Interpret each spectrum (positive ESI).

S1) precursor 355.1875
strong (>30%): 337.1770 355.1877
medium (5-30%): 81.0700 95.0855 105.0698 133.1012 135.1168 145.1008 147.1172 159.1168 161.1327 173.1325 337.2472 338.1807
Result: Ion C20H28NaO4+, likely [M+Na]+ of C20H28O4; structure open. Elutes at 276 s.
Peaks:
  m/z 355.1877 C20H28NaO4+ precursor
  m/z 337.1770 C20H26NaO3+ (loss of H2O)
  m/z 173.1325 C13H17+
  m/z 161.1327 C12H17+
  m/z 159.1168 C12H15+
  m/z 147.1172 C11H15+
  m/z 145.1008 C11H13+
  m/z 135.1168 C10H15+
  m/z 133.1012 C10H13+
  m/z 105.0698 C8H9+
  m/z 95.0855 C7H11+
  m/z 81.0700 C6H9+

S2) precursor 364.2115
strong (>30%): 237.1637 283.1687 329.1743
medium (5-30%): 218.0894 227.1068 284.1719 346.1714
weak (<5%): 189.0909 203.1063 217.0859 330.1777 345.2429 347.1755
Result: Ion C20H30NO5+, likely [M+NH4]+ of C20H26O5; structure open. Likely class: Prenol lipids. Elutes at 275 s.
Peaks:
  m/z 329.1743 C20H25O4+ (loss of H2O + NH3)
  m/z 283.1687 C19H23O2+ (loss of CH7NO3)
  m/z 237.1637 C18H21+
  m/z 189.0909 C12H13O2+
Structure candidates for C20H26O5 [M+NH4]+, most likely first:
  CC(C(=O)O)c1ccc2c(c1)C(O)CC1C(C)(C(=O)O)CCCC21C (in silico) 8%
  CC(CO)c1ccc2c(c1)C(=O)CC1C(C)(C(=O)O)CCC(O)C21C 5%
  something else 87%

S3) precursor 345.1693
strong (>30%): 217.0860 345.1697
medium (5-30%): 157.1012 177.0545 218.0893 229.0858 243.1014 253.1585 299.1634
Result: Composition C20H25O5+; not identified further. Likely class: Prenol lipids. Elutes at 276 s.
Peaks:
  m/z 345.1697 C20H25O5+ precursor
  m/z 299.1634 C19H23O3+ (loss of CH2O2)
  m/z 253.1585 C18H21O+ (loss of C2H4O4)
  m/z 243.1014 C15H15O3+
  m/z 229.0858 C14H13O3+
  m/z 217.0860 C13H13O3+
  m/z 177.0545 C10H9O3+
  m/z 157.1012 C12H13+

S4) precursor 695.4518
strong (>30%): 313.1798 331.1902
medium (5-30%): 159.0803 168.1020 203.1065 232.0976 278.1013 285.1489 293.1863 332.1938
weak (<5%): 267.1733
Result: No annotation. Elutes at 277 s.

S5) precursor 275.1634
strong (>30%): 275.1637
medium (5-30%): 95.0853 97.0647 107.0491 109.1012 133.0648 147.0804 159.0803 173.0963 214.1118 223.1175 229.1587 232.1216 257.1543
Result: Composition C17H23O3+; not identified further. Elutes at 277 s.
Peaks:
  m/z 275.1637 C17H23O3+ precursor
  m/z 257.1543 C17H21O2+ (loss of H2O)
  m/z 229.1587 C16H21O+ (loss of CH2O2)
  m/z 173.0963 C12H13O+
  m/z 159.0803 C11H11O+
  m/z 147.0804 C10H11O+
  m/z 133.0648 C9H9O+
  m/z 109.1012 C8H13+
  m/z 107.0491 C7H7O+
  m/z 97.0647 C6H9O+
  m/z 95.0853 C7H11+

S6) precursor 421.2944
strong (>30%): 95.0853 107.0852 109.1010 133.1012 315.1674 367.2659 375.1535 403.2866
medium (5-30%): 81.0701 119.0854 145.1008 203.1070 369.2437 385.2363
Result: Composition C25H41O5+; not identified further. Elutes at 276 s.
Peaks:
  m/z 403.2866 C25H39O4+ (loss of H2O)
  m/z 369.2437 C24H33O3+ (loss of CH8O2)
  m/z 203.1070 C13H15O2+
  m/z 145.1008 C11H13+
  m/z 133.1012 C10H13+
  m/z 119.0854 C9H11+
  m/z 109.1010 C8H13+
  m/z 107.0852 C8H11+
  m/z 95.0853 C7H11+
  m/z 81.0701 C6H9+

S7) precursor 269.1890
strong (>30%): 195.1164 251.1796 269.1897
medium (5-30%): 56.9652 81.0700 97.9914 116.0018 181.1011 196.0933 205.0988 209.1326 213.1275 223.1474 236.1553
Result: Composition C19H25O+; not identified further. Elutes at 275 s.
Peaks:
  m/z 269.1897 C19H25O+ precursor
  m/z 251.1796 C19H23+ (loss of H2O)
  m/z 236.1553 C18H20+•
  m/z 223.1474 C17H19+ (loss of C2H6O)
  m/z 213.1275 C15H17O+ (loss of C4H8)
  m/z 209.1326 C16H17+ (loss of C3H8O)
  m/z 195.1164 C15H15+ (loss of C4H10O)
  m/z 181.1011 C14H13+ (loss of C5H12O)
  m/z 81.0700 C6H9+

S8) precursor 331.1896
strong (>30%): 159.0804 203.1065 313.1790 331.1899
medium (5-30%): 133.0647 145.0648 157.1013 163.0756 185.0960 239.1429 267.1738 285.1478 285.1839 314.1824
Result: Composition C20H27O4+; not identified further. Likely class: Prenol lipids. Elutes at 277 s.
Peaks:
  m/z 331.1899 C20H27O4+ precursor
  m/z 313.1790 C20H25O3+ (loss of H2O)
  m/z 285.1839 C19H25O2+ (loss of CH2O2)
  m/z 285.1478 C18H21O3+ (loss of C2H6O)
  m/z 267.1738 C19H23O+ (loss of CH2O2 + H2O)
  m/z 239.1429 C17H19O+ (loss of C3H8O3)
  m/z 203.1065 C13H15O2+
  m/z 185.0960 C13H13O+
  m/z 163.0756 C10H11O2+
  m/z 159.0804 C11H11O+
  m/z 157.1013 C12H13+
  m/z 145.0648 C10H9O+
  m/z 133.0647 C9H9O+

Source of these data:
Species: Rattus norvegicus
Acquired on: maXis
Preparation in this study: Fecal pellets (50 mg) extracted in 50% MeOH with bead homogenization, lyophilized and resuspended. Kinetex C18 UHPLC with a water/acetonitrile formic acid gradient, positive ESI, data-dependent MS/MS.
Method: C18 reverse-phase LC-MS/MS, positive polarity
Material: feces
Data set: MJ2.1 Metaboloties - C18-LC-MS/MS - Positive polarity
Keywords: MJ2.1 metabolites
Accession: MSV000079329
